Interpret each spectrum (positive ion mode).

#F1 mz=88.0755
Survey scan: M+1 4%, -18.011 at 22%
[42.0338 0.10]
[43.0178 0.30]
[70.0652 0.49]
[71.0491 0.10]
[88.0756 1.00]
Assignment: C4H10NO+; most likely C4H9NO as [M+H]+. No structure assigned. Retention time: 1087 s. CE 50.
Peak assignments: 88.0756 precursor; 71.0491 C4H7O+ (loss of NH3); 70.0652 C4H8N+ (loss of H2O); 43.0178 C2H3O+ (loss of C2H7N); 42.0338 C2H4N+ (loss of C2H6O)
Possible structures for C4H9NO [M+H]+ (probability): 3-aminobutan-2-one, CC(=O)C(C)N, p=0.12; 4-iminobutan-2-ol, CC(O)CC=N, p=0.03; other, p=0.85

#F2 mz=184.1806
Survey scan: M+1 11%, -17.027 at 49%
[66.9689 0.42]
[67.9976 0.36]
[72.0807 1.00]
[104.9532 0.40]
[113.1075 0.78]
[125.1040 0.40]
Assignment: The ion is C10H22N3+. Retention time: 1083 s. CE 50.
Peak assignments: 113.1075 C6H13N2+ (loss of C4H9N); 72.0807 C4H10N+

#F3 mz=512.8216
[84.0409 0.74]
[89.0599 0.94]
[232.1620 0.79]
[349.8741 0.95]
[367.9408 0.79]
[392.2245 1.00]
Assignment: Unassigned. Retention time: 1084 s. CE 50.

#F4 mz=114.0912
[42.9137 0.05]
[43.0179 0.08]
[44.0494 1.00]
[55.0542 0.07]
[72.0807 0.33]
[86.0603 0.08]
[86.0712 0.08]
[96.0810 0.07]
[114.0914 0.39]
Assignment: The ion is C6H12NO+. Retention time: 1089 s. CE 50.
Peak assignments: 114.0914 precursor; 96.0810 C6H10N+ (loss of H2O); 86.0603 C4H8NO+ (loss of C2H4); 72.0807 C4H10N+ (loss of C2H2O); 55.0542 C4H7+ (loss of C2H5NO); 44.0494 C2H6N+ (loss of C4H6O); 43.0179 C2H3O+ (loss of C4H9N)

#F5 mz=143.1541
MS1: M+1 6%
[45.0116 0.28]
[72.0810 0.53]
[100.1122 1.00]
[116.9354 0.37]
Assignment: The ion is C8H19N2+. Retention time: 1089 s. CE 50.
Peak assignments: 100.1122 C6H14N+ (loss of C2H5N); 72.0810 C4H10N+ (loss of C4H9N)

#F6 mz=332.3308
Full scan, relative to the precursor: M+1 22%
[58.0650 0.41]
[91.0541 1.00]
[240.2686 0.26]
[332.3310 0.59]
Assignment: The ion is C23H42N+. Class: Benzene and substituted derivatives. Retention time: 1090 s. CE 50.
Peak assignments: 332.3310 precursor; 240.2686 C16H34N+ (loss of C7H8); 91.0541 C7H7+; 58.0650 C3H8N+

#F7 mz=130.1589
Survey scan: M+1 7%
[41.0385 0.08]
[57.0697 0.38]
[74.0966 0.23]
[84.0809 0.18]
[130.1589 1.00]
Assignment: The ion is C8H20N+. Class: Organonitrogen compounds. Retention time: 1087 s. CE 50.
Peak assignments: 130.1589 precursor; 74.0966 C4H12N+ (loss of C4H8); 57.0697 C4H9+ (loss of C4H11N); 41.0385 C3H5+ (loss of C5H15N)

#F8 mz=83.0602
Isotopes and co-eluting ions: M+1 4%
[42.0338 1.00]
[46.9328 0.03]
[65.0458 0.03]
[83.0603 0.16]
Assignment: The ion is C4H7N2+. Retention time: 1083 s. CE 50.
Peak assignments: 83.0603 precursor; 42.0338 C2H4N+ (loss of C2H3N)

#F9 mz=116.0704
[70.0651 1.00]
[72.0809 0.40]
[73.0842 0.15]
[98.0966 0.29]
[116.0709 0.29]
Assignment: C5H9NO2, seen as [M+H]+; assigned to Proline, O=C(O)C1CCCN1. Class: Carboxylic acids and derivatives. Retention time: 1088 s. CE 50.
Peak assignments: 116.0709 precursor; 72.0809 C4H10N+ (loss of CO2); 70.0651 C4H8N+ pyrrolinium (proline/pyrrolidine immonium)
Possible structures for C5H9NO2 [M+H]+ (probability): Proline, O=C(O)C1CCCN1, p=0.93; other, p=0.07

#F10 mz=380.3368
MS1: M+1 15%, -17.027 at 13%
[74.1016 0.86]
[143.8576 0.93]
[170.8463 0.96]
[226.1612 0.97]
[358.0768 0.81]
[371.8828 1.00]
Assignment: Unassigned. Retention time: 1087 s. CE 50.

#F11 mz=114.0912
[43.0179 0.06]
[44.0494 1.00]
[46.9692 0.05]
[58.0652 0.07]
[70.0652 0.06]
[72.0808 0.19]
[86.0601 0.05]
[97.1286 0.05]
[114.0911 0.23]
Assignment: The ion is C6H12NO+. Retention time: 1084 s. CE 50.
Peak assignments: 114.0911 precursor; 86.0601 C4H8NO+ (loss of C2H4); 72.0808 C4H10N+ (loss of C2H2O); 70.0652 C4H8N+ (loss of C2H4O); 58.0652 C3H8N+ (loss of C3H4O); 44.0494 C2H6N+ (loss of C4H6O); 43.0179 C2H3O+ (loss of C4H9N)

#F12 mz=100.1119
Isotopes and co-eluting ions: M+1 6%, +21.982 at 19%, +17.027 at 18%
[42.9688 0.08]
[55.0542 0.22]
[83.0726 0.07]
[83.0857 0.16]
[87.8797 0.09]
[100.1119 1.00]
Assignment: The ion is C6H14N+. Class: Organonitrogen compounds. Retention time: 1087 s. CE 50.
Peak assignments: 100.1119 precursor; 83.0857 C6H11+ (loss of NH3); 55.0542 C4H7+ (loss of C2H7N)

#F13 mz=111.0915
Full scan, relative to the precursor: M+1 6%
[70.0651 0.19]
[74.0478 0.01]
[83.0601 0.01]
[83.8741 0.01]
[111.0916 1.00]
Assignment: The ion is C6H11N2+. Retention time: 1089 s. CE 50.
Peak assignments: 111.0916 precursor; 83.0601 C4H7N2+ (loss of C2H4); 70.0651 C4H8N+ (loss of C2H3N)

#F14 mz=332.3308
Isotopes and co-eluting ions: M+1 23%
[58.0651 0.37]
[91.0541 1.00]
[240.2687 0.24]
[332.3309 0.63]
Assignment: [M]+ of C23H42N: Benzyl-dimethyl-tetradecylammonium, CCCCCCCCCCCCCC[N+](C)(C)Cc1ccccc1, or an isomer much like it. Class: Benzene and substituted derivatives. Retention time: 1085 s. CE 50.
Peak assignments: 332.3309 precursor; 240.2687 C16H34N+ (loss of C7H8); 91.0541 C7H7+; 58.0651 C3H8N+
Possible structures for C23H42N [M]+ (probability): Benzyl-dimethyl-tetradecylammonium, CCCCCCCCCCCCCC[N+](C)(C)Cc1ccccc1, p=0.97; other, p=0.03

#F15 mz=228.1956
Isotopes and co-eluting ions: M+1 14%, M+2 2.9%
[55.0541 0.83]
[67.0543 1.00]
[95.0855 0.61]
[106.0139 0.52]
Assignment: The ion is C13H26NO2+. Retention time: 1086 s. CE 50.
Peak assignments: 95.0855 C7H11+; 67.0543 C5H7+; 55.0541 C4H7+

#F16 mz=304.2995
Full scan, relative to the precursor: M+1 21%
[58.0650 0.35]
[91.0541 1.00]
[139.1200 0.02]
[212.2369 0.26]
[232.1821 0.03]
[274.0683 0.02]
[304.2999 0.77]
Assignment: The ion is C21H38N+. Class: Benzene and substituted derivatives. Retention time: 1085 s. CE 50.
Peak assignments: 304.2999 precursor; 212.2369 C14H30N+ (loss of C7H8); 91.0541 C7H7+; 58.0650 C3H8N+

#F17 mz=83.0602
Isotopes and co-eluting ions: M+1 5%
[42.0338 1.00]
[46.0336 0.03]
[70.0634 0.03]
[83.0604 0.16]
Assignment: The ion is C4H7N2+. Retention time: 1088 s. CE 50.
Peak assignments: 83.0604 precursor; 42.0338 C2H4N+ (loss of C2H3N)

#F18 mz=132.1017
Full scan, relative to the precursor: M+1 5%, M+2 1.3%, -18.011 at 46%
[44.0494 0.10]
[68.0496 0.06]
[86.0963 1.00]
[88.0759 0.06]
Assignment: C6H14NO2+; most likely C6H13NO2 as [M+H]+. No structure assigned. Class: Carboxylic acids and derivatives. Retention time: 1085 s. CE 50.
Peak assignments: 88.0759 C4H10NO+ (loss of C2H4O); 86.0963 C5H12N+ (loss of CH2O2); 68.0496 C4H6N+ (loss of C2H8O2); 44.0494 C2H6N+ (loss of C4H8O2)
Possible structures for C6H13NO2 [M+H]+ (probability): Leucine, CC(C)CC(N)C(=O)O, p=0.11; other, p=0.89

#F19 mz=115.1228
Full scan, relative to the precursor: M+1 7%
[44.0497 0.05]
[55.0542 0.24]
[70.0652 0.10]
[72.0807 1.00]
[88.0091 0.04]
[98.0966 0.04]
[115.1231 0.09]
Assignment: C6H15N2+; most likely C6H14N2 as [M+H]+. No structure assigned. Retention time: 1086 s. CE 50.
Peak assignments: 115.1231 precursor; 98.0966 C6H12N+ (loss of NH3); 72.0807 C4H10N+ (loss of C2H5N); 70.0652 C4H8N+ (loss of C2H7N); 55.0542 C4H7+ (loss of C2H8N2); 44.0497 C2H6N+ (loss of C4H9N)
Possible structures for C6H14N2 [M+H]+ (probability): 2,4,5-trimethylimidazolidine, CC1NC(C)C(C)N1, p=0.05; 2-methyl-1,3-diazepane, CC1NCCCCN1, p=0.04; N'-ethenylbutane-1,4-diamine, C=CNCCCCN, p=0.04; 2-(aziridin-1-yl)-2-methylpropan-1-amine, CC(C)(CN)N1CC1, p=0.03; other, p=0.84

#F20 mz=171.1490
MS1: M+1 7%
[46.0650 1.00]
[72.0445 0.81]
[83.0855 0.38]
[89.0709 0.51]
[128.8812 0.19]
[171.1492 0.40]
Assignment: C9H18N2O, seen as [M+H]+; assigned to 3-Cyclohexyl-1,1-dimethylurea, CN(C)C(=O)NC1CCCCC1. Class: Organic carbonic acids and derivatives. Retention time: 1086 s. CE 50.
Peak assignments: 171.1492 precursor; 89.0709 C3H9N2O+ (loss of C6H10); 83.0855 C6H11+ from *C1CCCCC1; 72.0445 C3H6NO+ (loss of C6H13N); 46.0650 C2H8N+
Possible structures for C9H18N2O [M+H]+ (probability): 3-Cyclohexyl-1,1-dimethylurea, CN(C)C(=O)NC1CCCCC1, p=0.91; other, p=0.09

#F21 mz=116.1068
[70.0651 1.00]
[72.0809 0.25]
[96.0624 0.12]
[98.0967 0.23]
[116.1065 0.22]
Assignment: The ion is C6H14NO+. Retention time: 1085 s. CE 50.
Peak assignments: 116.1065 precursor; 98.0967 C6H12N+ (loss of H2O); 72.0809 C4H10N+ (loss of C2H4O); 70.0651 C4H8N+ (loss of C2H6O)

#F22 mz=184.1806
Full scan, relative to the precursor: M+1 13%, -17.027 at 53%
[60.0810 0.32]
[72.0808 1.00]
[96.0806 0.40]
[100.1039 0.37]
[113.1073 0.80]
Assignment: The ion is C10H22N3+. Retention time: 1088 s. CE 50.
Peak assignments: 113.1073 C6H13N2+ (loss of C4H9N); 96.0806 C6H10N+ (loss of C4H12N2); 72.0808 C4H10N+; 60.0810 C3H10N+
Possible structures for C10H21N3 [M+H]+ (probability): N'-(3,4,5,6-tetrahydro-2H-azepin-7-yl)butane-1,4-diamine, NCCCCNC1=NCCCCC1, p=0.10; other, p=0.90

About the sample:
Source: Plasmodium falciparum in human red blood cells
Acquired on: Thermo Orbitrap Exploris 240
Treatment: vehicle (DMSO)
Time: 8 h
Strain: PfD7-GFP
Health: infected
Material: red blood cells
Sample: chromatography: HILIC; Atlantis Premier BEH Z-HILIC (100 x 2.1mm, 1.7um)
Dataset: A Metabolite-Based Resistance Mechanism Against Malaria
